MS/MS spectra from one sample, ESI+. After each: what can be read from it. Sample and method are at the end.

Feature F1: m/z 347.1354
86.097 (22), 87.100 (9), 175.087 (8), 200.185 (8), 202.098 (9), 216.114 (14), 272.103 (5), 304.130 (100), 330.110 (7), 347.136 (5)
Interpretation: Ion formula C16H19N4O5+; adduct and structure open. Confidence 0.99. It comes off at 1.6 min.
Fragment ions: 86.097 C5H12N+ | 175.087 C10H11N2O+ loss of C6H8N2O4 | 202.098 C11H12N3O+ loss of C5H7NO4 | 216.114 C12H14N3O+ loss of C4H5NO4 | 272.103 C14H14N3O3+ loss of C2H5NO2 | 304.130 C15H18N3O4+ loss of HNCO | 330.110 C16H16N3O5+ loss of NH3 | 347.136 C16H19N4O5+ (precursor)

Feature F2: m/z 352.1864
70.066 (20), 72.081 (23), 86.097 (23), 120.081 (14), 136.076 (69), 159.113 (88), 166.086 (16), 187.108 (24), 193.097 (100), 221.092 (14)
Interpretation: Ion C17H26N3O5+, likely [M+H]+ of C17H25N3O5; structure open. Confidence 0.99. It comes off at 3.4 min.
Fragment ions: 70.066 C4H8N+ | 72.081 C4H10N+ | 86.097 C5H12N+ | 120.081 C8H10N+ | 136.076 C8H10NO+ | 159.113 C7H15N2O2+ loss of C10H11NO3 | 166.086 C9H12NO2+ loss of C8H14N2O3 | 187.108 C8H15N2O3+ loss of C9H11NO2 | 193.097 C10H13N2O2+ loss of C7H13NO3 | 221.092 C11H13N2O3+ loss of C6H13NO2
Chance of each structure for C17H25N3O5 [M+H]+: 12% Gly-Tyr-Ile, CCC(C)C(NC(=O)C(Cc1ccc(O)cc1)NC(=O)CN)C(=O)O | 10% Gly-Tyr-Leu, CC(C)CC(NC(=O)C(Cc1ccc(O)cc1)NC(=O)CN)C(=O)O | 78% other

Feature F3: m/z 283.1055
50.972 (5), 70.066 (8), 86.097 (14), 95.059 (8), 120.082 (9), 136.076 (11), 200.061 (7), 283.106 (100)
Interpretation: Ion C14H16N2NaO3+, likely [M+Na]+ of C14H16N2O3; structure open. Class: Carboxylic acids and derivatives. This ion alone may not settle the call. Confidence 0.92. It comes off at 3.9 min.
Fragment ions: 70.066 C4H8N+ | 86.097 C5H12N+ loss of C9H4NNaO3 | 120.082 C8H10N+ loss of C6H6NNaO3 | 136.076 C8H10NO+ loss of C6H6NNaO2 | 283.106 C14H16N2NaO3+ (precursor)

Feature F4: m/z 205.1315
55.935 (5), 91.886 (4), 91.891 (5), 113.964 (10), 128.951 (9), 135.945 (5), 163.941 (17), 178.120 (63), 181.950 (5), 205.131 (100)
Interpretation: Ion formula C10H18N2NaO+; adduct and structure open. This ion alone may not settle the call. Confidence 0.98. It comes off at 5.9 min.
Fragment ions: 178.120 C9H17NNaO+ loss of HCN | 205.131 C10H18N2NaO+ (precursor)

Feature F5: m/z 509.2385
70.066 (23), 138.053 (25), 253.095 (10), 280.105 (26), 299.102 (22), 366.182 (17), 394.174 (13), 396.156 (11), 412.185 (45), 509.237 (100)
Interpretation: Ion C25H34N4NaO6+, likely [M+Na]+ of C25H34N4O6; structure open. Confidence 0.98. It comes off at 6.7 min.
Fragment ions: 70.066 C4H8N+ | 138.053 C5H9NNaO2+ | 253.095 C13H14N2NaO2+ | 280.105 C14H15N3NaO2+ | 299.102 C16H15N2O4+ | 366.182 C21H24N3O3+ loss of C4H10NNaO3 | 394.174 C20H25N3NaO4+ loss of C5H9NO2 | 396.156 C21H22N3O5+ loss of C4H12NNaO | 412.185 C20H27N3NaO5+ loss of C5H7NO | 509.237 C25H34N4NaO6+ (precursor)

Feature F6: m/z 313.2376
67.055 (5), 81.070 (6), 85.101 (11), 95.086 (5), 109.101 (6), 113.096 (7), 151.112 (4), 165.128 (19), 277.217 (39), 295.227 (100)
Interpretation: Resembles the [M+H]+ spectrum of FA 18:2;O (m/z 297.2424); the precursor differs by +O. Likely C18H32O4, observed as [M+H]+. The scaffold is a hypothesis. It comes off at 10.4 min.
Fragment ions: 81.070 C6H9+ | 95.086 C7H11+ | 109.101 C8H13+ | 113.096 C7H13O+ | 151.112 C10H15O+ loss of C8H18O3 | 165.128 C11H17O+ loss of C7H16O3 | 277.217 C18H29O2+ loss of 2 H2O | 295.227 C18H31O3+ loss of H2O

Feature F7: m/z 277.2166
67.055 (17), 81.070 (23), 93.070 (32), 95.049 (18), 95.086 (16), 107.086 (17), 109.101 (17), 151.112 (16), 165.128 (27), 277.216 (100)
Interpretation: Ion formula C18H29O2+; adduct and structure open. Confidence 1.00. It comes off at 10.5 min.
Fragment ions: 67.055 C5H7+ | 81.070 C6H9+ loss of C12H20O2 | 93.070 C7H9+ loss of C11H20O2 | 95.049 C6H7O+ loss of C12H22O | 95.086 C7H11+ loss of C11H18O2 | 107.086 C8H11+ loss of C10H18O2 | 109.101 C8H13+ loss of C10H16O2 | 151.112 C10H15O+ loss of C8H14O | 165.128 C11H17O+ loss of C7H12O | 277.216 C18H29O2+ (precursor)

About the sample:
Species: Roseburia inulinivorans
Mass spectrometer: Q Exactive
Medium: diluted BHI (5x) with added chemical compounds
Extract: methanol-water (1:1)
Method: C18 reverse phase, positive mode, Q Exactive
Setting: anaerobic culture
Time: 120 h
Project: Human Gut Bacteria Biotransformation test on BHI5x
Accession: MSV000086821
